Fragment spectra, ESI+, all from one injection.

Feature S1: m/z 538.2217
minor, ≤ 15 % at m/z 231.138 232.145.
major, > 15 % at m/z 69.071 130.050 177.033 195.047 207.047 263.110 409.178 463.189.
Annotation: C25H36N3O8S+; most likely C25H35N3O8S as [M+H]+. No structure assigned. Class: Carboxylic acids and derivatives. Retention 5.2 min.
Fragment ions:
  409.178 C23H25N2O5+
  263.110 C13H17N3OS+•
  232.145 C13H18N3O+
  231.138 C15H19O2+
  195.047 C10H11O2S+
  130.050 C5H8NO3+
  69.071 C5H9+

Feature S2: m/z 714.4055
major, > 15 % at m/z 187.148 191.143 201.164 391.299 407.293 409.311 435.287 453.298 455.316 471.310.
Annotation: C36H60NO13+; most likely C36H56O13 as [M+NH4]+. No structure assigned. Retention 5.3 min.
Fragment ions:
  471.310 C29H43O5+
  455.316 C29H43O4+
  409.311 C28H41O2+
  391.299 C28H39O+
  201.164 C15H21+
  191.143 C13H19O+
  187.148 C14H19+

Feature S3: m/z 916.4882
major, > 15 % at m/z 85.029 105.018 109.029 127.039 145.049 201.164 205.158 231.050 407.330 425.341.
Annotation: C45H74NO18+; most likely C45H70O18 as [M+NH4]+. No structure assigned. Retention 5.3 min.
Fragment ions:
  425.341 C29H45O2+
  231.050 C9H11O7+
  205.158 C14H21O+
  201.164 C15H21+
  145.049 C6H9O4+
  127.039 C6H7O3+
  109.029 C6H5O2+
  105.018 C3H5O4+
  85.029 C4H5O2+

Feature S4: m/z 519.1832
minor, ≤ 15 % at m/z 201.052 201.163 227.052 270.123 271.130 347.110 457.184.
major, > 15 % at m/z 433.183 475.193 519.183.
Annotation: C24H32NaO11+; most likely C24H32O11 as [M+Na]+. No structure assigned. Retention 5.4 min.
Fragment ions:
  519.183 C24H32NaO11+ (precursor)
  475.193 C23H32NaO9+
  433.183 C21H30NaO8+
  347.110 C16H20NaO7+

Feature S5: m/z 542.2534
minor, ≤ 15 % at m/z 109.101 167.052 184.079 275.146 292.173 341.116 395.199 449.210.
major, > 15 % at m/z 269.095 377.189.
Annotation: Not annotated. Retention 5.4 min.

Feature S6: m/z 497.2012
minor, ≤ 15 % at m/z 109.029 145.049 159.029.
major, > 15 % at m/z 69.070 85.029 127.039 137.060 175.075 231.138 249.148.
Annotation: The ion is C24H33O11+. Retention 5.4 min.
Fragment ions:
  175.075 C11H11O2+
  159.029 C6H7O5+
  145.049 C6H9O4+
  137.060 C8H9O2+
  127.039 C6H7O3+
  109.029 C6H5O2+
  85.029 C4H5O2+
  69.070 C5H9+

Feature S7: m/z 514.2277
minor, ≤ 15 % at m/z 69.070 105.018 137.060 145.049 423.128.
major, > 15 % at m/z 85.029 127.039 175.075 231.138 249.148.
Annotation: C24H36NO11+; most likely C24H32O11 as [M+NH4]+. No structure assigned. Retention 5.5 min.
Fragment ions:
  249.148 C15H21O3+
  231.138 C15H19O2+
  175.075 C11H11O2+
  145.049 C6H9O4+
  137.060 C8H9O2+
  127.039 C6H7O3+
  105.018 C3H5O4+
  85.029 C4H5O2+
  69.070 C5H9+

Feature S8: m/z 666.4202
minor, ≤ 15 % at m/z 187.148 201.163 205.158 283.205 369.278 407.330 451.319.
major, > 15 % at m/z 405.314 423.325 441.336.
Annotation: C36H60NO10+; most likely C36H56O10 as [M+NH4]+. No structure assigned. Class: Prenol lipids. Retention 5.5 min.
Fragment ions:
  441.336 C29H45O3+
  283.205 C20H27O+
  205.158 C14H21O+
  201.163 C15H21+
  187.148 C14H19+

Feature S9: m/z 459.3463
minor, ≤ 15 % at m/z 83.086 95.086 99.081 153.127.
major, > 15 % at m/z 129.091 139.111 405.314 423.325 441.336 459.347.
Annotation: The ion is C29H47O4+. Retention 5.5 min.
Fragment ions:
  459.347 C29H47O4+ (precursor)
  441.336 C29H45O3+
  423.325 C29H43O2+
  153.127 C10H17O+
  139.111 C9H15O+
  129.091 C7H13O2+
  99.081 C6H11O+
  95.086 C7H11+
  83.086 C6H11+

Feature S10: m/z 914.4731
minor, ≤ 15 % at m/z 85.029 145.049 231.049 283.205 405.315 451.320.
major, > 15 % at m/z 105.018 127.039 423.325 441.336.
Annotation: C45H72NO18+; most likely C45H68O18 as [M+NH4]+. No structure assigned. Retention 5.6 min.
Fragment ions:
  451.320 C30H43O3+
  441.336 C29H45O3+
  405.315 C29H41O+
  145.049 C6H9O4+
  127.039 C6H7O3+
  105.018 C3H5O4+
  85.029 C4H5O2+

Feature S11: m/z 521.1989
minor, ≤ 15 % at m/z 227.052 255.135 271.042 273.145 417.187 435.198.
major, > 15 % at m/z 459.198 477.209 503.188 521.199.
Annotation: C24H34NaO11+; most likely C24H34O11 as [M+Na]+. No structure assigned. Retention 5.6 min.
Fragment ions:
  521.199 C24H34NaO11+ (precursor)
  477.209 C23H34NaO9+
  435.198 C21H32NaO8+
  227.052 C8H12NaO6+

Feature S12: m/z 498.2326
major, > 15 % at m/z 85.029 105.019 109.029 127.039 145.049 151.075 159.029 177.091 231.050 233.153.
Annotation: C24H36NO10+; most likely C24H32O10 as [M+NH4]+. No structure assigned. Retention 5.6 min.
Fragment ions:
  233.153 C15H21O2+
  231.050 C9H11O7+
  177.091 C11H13O2+
  159.029 C6H7O5+
  151.075 C9H11O2+
  145.049 C6H9O4+
  127.039 C6H7O3+
  109.029 C6H5O2+
  105.019 C3H5O4+
  85.029 C4H5O2+

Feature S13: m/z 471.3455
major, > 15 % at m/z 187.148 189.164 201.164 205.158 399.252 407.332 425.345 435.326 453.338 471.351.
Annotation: Level 3: C30H46O4 | [M+H]+ | C=C(C)C1CCC2(C(=O)O)CCC3(C)C(CCC4C5(C)CCC(=O)C(C)(C)C5C(O)CC43C)C12 or isomer. Retention 5.7 min.
Fragment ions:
  471.351 C30H47O4+ (precursor)
  453.338 C30H45O3+
  435.326 C30H43O2+
  407.332 C29H43O+
  205.158 C14H21O+
  201.164 C15H21+
  189.164 C14H21+
  187.148 C14H19+

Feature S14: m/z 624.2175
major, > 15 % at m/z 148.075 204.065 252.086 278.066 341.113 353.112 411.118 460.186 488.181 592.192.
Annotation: C31H34N3O11+; most likely C31H33N3O11 as [M+H]+. No structure assigned. Retention 5.7 min.
Fragment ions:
  592.192 C30H30N3O10+
  488.181 C24H28N2O9+•
  460.186 C23H28N2O8+•
  411.118 C18H21NO10+•
  353.112 C16H19NO8+•
  341.113 C15H19NO8+•
  278.066 C13H12NO6+
  204.065 C11H10NO3+
  148.075 C9H10NO+

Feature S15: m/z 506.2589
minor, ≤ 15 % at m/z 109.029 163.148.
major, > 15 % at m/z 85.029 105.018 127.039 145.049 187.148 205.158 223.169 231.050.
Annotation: C23H40NO11+; most likely C23H36O11 as [M+NH4]+. No structure assigned. Retention 5.8 min.
Fragment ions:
  223.169 C14H23O2+
  205.158 C14H21O+
  187.148 C14H19+
  163.148 C12H19+
  145.049 C6H9O4+
  127.039 C6H7O3+
  109.029 C6H5O2+
  105.018 C3H5O4+
  85.029 C4H5O2+

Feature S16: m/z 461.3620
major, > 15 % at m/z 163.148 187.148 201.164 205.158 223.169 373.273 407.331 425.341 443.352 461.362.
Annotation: Level 3: related to the [M+H-H2O]+ ion of Protopanaxatriol, CC(C)=CCCC(C)(O)C1CCC2(C)C1C(O)CC1C3(C)CCC(O)C(C)(C)C3C(O)CC12C, with +O -CH2 (+1.9793 Da). That gives C29H49O4+. The scaffold is a hypothesis. Retention 5.8 min.
Fragment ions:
  461.362 C29H49O4+ (precursor)
  443.352 C29H47O3+
  407.331 C29H43O+
  223.169 C14H23O2+
  205.158 C14H21O+
  201.164 C15H21+
  187.148 C14H19+
  163.148 C12H19+

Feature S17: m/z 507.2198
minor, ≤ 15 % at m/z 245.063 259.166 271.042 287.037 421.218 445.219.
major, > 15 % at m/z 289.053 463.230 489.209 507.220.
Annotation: C24H36NaO10+; most likely C24H36O10 as [M+Na]+. No structure assigned. Retention 5.9 min.
Fragment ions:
  507.220 C24H36NaO10+ (precursor)
  489.209 C24H34NaO9+
  463.230 C23H36NaO8+
  289.053 C9H14NaO9+
  287.037 C9H12NaO9+
  245.063 C8H14NaO7+

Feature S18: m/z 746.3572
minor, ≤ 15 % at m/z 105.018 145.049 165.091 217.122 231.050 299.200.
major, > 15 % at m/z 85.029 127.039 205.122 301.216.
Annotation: C35H56NO16+; most likely C35H52O16 as [M+NH4]+. No structure assigned. Class: Prenol lipids. Retention 5.9 min.
Fragment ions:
  301.216 C20H29O2+
  231.050 C9H11O7+
  217.122 C14H17O2+
  205.122 C13H17O2+
  165.091 C10H13O2+
  145.049 C6H9O4+
  127.039 C6H7O3+
  105.018 C3H5O4+
  85.029 C4H5O2+

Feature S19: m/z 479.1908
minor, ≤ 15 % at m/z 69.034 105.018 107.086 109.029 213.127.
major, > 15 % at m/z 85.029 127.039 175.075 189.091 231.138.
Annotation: The ion is C24H31O10+. Retention 5.9 min.
Fragment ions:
  231.138 C15H19O2+
  189.091 C12H13O2+
  175.075 C11H11O2+
  127.039 C6H7O3+
  109.029 C6H5O2+
  107.086 C8H11+
  105.018 C3H5O4+
  85.029 C4H5O2+
  69.034 C4H5O+

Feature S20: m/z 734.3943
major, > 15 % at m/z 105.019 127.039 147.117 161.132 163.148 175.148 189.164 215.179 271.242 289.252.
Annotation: C35H60NO15+; most likely C35H56O15 as [M+NH4]+. No structure assigned. Retention 6.0 min.
Fragment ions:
  271.242 C20H31+
  215.179 C16H23+
  189.164 C14H21+
  175.148 C13H19+
  163.148 C12H19+
  161.132 C12H17+
  147.117 C11H15+
  127.039 C6H7O3+
  105.019 C3H5O4+

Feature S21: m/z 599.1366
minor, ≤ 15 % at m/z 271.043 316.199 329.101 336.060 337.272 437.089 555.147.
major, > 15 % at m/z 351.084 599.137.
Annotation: C27H28NaO14+; most likely C27H28O14 as [M+Na]+. No structure assigned. Retention 6.0 min.
Fragment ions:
  599.137 C27H28NaO14+ (precursor)
  555.147 C26H28NaO12+
  351.084 C18H16NaO6+
  329.101 C16H18NaO6+

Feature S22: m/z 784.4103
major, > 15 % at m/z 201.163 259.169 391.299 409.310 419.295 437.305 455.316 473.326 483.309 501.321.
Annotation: C39H62NO15+; most likely C39H58O15 as [M+NH4]+. No structure assigned. Retention 6.1 min.
Fragment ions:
  501.321 C30H45O6+
  473.326 C29H45O5+
  455.316 C29H43O4+
  437.305 C29H41O3+
  419.295 C29H39O2+
  409.310 C28H41O2+
  259.169 C17H23O2+

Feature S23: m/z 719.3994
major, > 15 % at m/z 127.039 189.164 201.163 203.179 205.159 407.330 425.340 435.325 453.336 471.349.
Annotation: The ion is C39H59O12+. Retention 6.1 min.
Fragment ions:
  471.349 C30H47O4+
  453.336 C30H45O3+
  407.330 C29H43O+
  205.159 C14H21O+
  203.179 C15H23+
  201.163 C15H21+
  189.164 C14H21+
  127.039 C6H7O3+

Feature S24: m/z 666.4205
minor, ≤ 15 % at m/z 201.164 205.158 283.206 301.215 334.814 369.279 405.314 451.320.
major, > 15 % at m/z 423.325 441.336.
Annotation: C36H60NO10+; most likely C36H56O10 as [M+NH4]+. No structure assigned. Retention 6.1 min.
Fragment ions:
  441.336 C29H45O3+
  423.325 C29H43O2+
  369.279 C25H37O2+
  283.206 C20H27O+

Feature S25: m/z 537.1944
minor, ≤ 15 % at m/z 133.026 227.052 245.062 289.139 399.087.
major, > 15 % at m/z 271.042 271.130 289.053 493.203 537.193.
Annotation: C24H34NaO12+; most likely C24H34O12 as [M+Na]+. No structure assigned. Retention 6.2 min.
Fragment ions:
  537.193 C24H34NaO12+ (precursor)
  289.053 C9H14NaO9+
  271.042 C9H12NaO8+
  133.026 C6H6NaO2+

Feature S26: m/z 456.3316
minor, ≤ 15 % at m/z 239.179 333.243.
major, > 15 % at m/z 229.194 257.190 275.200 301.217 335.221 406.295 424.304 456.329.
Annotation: Not annotated. Retention 6.3 min.

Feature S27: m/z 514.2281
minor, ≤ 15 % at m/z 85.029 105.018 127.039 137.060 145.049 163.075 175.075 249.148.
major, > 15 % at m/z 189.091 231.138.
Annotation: C24H36NO11+; most likely C24H32O11 as [M+NH4]+. No structure assigned. Retention 6.3 min.
Fragment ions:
  249.148 C15H21O3+
  231.138 C15H19O2+
  189.091 C12H13O2+
  175.075 C11H11O2+
  163.075 C10H11O2+
  145.049 C6H9O4+
  127.039 C6H7O3+
  105.018 C3H5O4+
  85.029 C4H5O2+

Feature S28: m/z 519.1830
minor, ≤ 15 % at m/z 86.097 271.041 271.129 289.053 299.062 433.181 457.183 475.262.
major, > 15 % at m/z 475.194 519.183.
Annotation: C24H32NaO11+; most likely C24H32O11 as [M+Na]+. No structure assigned. Retention 6.3 min.
Fragment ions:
  519.183 C24H32NaO11+ (precursor)
  475.194 C23H32NaO9+
  457.183 C23H30NaO8+
  299.062 C9H15O11+
  289.053 C9H14NaO9+

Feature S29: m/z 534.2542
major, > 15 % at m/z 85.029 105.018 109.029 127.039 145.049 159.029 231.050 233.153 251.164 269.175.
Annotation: C24H40NO12+; most likely C24H36O12 as [M+NH4]+. No structure assigned. Retention 6.3 min.
Fragment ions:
  269.175 C15H25O4+
  233.153 C15H21O2+
  231.050 C9H11O7+
  159.029 C6H7O5+
  145.049 C6H9O4+
  127.039 C6H7O3+
  109.029 C6H5O2+
  105.018 C3H5O4+
  85.029 C4H5O2+

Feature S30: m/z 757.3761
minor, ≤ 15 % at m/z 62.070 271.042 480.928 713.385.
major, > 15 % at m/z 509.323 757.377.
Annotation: The ion is C39H58NaO13+. Retention 6.3 min.
Fragment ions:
  757.377 C39H58NaO13+ (precursor)
  509.323 C30H46NaO5+
  271.042 C9H12NaO8+

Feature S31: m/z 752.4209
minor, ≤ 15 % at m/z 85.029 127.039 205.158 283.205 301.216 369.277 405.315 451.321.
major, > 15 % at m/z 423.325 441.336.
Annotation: C39H62NO13+; most likely C39H58O13 as [M+NH4]+. No structure assigned. Retention 6.3 min.
Fragment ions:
  451.321 C30H43O3+
  441.336 C29H45O3+
  301.216 C20H29O2+
  205.158 C14H21O+
  127.039 C6H7O3+
  85.029 C4H5O2+

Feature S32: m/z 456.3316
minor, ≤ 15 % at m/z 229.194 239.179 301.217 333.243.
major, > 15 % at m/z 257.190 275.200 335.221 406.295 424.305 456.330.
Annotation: Unassigned. Retention 6.4 min.

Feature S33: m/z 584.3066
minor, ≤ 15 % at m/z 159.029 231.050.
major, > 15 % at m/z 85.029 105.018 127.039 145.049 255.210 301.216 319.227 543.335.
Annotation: C29H46NO11+; most likely C29H42O11 as [M+NH4]+. No structure assigned. Retention 6.4 min.
Fragment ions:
  319.227 C20H31O3+
  301.216 C20H29O2+
  231.050 C9H11O7+
  159.029 C6H7O5+
  145.049 C6H9O4+
  127.039 C6H7O3+
  105.018 C3H5O4+
  85.029 C4H5O2+

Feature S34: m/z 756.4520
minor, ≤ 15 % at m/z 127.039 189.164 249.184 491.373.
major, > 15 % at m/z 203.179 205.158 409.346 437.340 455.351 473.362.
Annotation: C39H66NO13+; most likely C39H62O13 as [M+NH4]+. No structure assigned. Retention 6.5 min.
Fragment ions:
  491.373 C30H51O5+
  473.362 C30H49O4+
  455.351 C30H47O3+
  409.346 C29H45O+
  203.179 C15H23+
  189.164 C14H21+
  127.039 C6H7O3+

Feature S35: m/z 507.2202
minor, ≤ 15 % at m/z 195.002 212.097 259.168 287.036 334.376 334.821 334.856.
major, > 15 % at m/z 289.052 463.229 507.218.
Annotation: No confident match or formula. Retention 6.5 min.

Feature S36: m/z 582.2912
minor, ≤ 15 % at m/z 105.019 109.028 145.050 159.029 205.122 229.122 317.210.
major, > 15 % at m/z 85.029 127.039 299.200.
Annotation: C29H44NO11+; most likely C29H40O11 as [M+NH4]+. No structure assigned. Retention 6.7 min.
Fragment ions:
  299.200 C20H27O2+
  229.122 C15H17O2+
  205.122 C13H17O2+
  159.029 C6H7O5+
  145.050 C6H9O4+
  127.039 C6H7O3+
  109.028 C6H5O2+
  105.019 C3H5O4+
  85.029 C4H5O2+

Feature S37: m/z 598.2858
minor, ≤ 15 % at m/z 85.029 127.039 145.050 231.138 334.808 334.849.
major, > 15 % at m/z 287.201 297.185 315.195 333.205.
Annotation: C29H44NO12+; most likely C29H40O12 as [M+NH4]+. No structure assigned. Class: Prenol lipids. Retention 6.8 min.
Fragment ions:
  315.195 C20H27O3+
  297.185 C20H25O2+
  287.201 C19H27O2+
  231.138 C15H19O2+
  145.050 C6H9O4+
  127.039 C6H7O3+
  85.029 C4H5O2+

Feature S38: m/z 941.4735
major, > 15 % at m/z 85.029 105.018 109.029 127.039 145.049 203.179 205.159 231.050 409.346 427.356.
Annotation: C47H73O19+; most likely C47H72O19 as [M+H]+. No structure assigned. Retention 7.0 min.
Fragment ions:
  409.346 C29H45O+
  231.050 C9H11O7+
  205.159 C14H21O+
  203.179 C15H23+
  145.049 C6H9O4+
  127.039 C6H7O3+
  109.029 C6H5O2+
  105.018 C3H5O4+
  85.029 C4H5O2+

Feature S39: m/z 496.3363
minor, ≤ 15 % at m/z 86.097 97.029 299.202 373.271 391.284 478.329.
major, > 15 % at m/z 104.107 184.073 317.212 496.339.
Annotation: The ion is C24H51NO7P+. Retention 7.4 min.
Fragment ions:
  496.339 C24H51NO7P+ (precursor)
  478.329 C24H49NO6P+
  391.284 C24H39O4+
  184.073 C5H15NO4P+
  104.107 C5H14NO+
  97.029 C5H5O2+
  86.097 C5H12N+

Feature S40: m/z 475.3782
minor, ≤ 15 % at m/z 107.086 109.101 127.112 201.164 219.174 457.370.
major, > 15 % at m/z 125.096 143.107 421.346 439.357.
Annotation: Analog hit: Cycloastragenol | CC(C)(O)C1CCC(C)(C2C(O)CC3(C)C4CC(O)C5C(C)(C)C(O)CCC56CC46CCC23C)O1 | [M+H]+ | delta -15.9949 | -O. Ion C30H51O4+, neutral C30H50O4. Treat the relationship as a lead only. Retention 7.4 min.
Fragment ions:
  439.357 C30H47O2+
  421.346 C30H45O+
  201.164 C15H21+
  143.107 C8H15O2+
  127.112 C8H15O+
  125.096 C8H13O+
  109.101 C8H13+
  107.086 C8H11+

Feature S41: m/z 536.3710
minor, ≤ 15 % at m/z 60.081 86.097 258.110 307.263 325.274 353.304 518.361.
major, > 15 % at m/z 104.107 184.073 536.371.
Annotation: Level 3: LPC 19:1 | C27H54NO7P | [M+H]+. Retention 7.9 min.
Fragment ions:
  536.371 C27H55NO7P+ (precursor)
  518.361 C27H53NO6P+
  184.073 C5H15NO4P+
  104.107 C5H14NO+
  86.097 C5H12N+

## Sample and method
Sample origin: Thymus praecox
Mass spectrometer: Orbitrap Fusion
Run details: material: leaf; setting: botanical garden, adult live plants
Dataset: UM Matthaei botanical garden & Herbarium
